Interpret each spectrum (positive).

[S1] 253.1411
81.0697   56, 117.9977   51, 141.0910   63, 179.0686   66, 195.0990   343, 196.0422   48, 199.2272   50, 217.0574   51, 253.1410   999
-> Composition C12H22NaO4+; not identified further. tR 2.0 min.
Assigned peaks: 253.1410 C12H22NaO4+ (precursor); 195.0990 C9H16NaO3+ (loss of C3H6O); 179.0686 C8H12NaO3+ (loss of C4H10O); 141.0910 C8H13O2+; 81.0697 C6H9+

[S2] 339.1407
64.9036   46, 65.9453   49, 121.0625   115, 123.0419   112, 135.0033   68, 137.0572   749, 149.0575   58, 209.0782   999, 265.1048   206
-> Likely formula C15H24O7 ([M+Na]+, ion C15H24NaO7+). tR 2.2 min.
Assigned peaks: 265.1048 C12H18NaO5+ (loss of C3H6O2); 209.0782 C9H14NaO4+; 149.0575 C7H10NaO2+; 137.0572 C6H10NaO2+; 123.0419 C5H8NaO2+; 121.0625 C6H10NaO+

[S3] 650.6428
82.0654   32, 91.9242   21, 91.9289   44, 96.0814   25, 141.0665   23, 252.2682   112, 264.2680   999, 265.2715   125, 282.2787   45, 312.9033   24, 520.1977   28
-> Fragments are those of a ceramide. Mass fits Cer 18:1;O2/24:0, C42H83NO3, as [M+H]+. tR 5.1 min.
Assigned peaks: 282.2787 C18H36NO+; 264.2680 C18H34N+; 252.2682 C17H34N+

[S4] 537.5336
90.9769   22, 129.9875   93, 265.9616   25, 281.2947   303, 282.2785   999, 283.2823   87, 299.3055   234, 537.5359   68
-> Likely formula C34H68N2O2 ([M+H]+, ion C34H69N2O2+). Likely class: Fatty Acyls. tR 5.0 min.
Structure candidates for C34H68N2O2 [M+H]+, most likely first: 50% N-[2-(hexadecanoylamino)ethyl]hexadecanamide, CCCCCCCCCCCCCCCC(=O)NCCNC(=O)CCCCCCCCCCCCCCC; 50% not listed
Assigned peaks: 537.5359 C34H69N2O2+ (precursor); 299.3055 C18H39N2O+; 282.2785 C18H36NO+; 281.2947 C18H37N2+
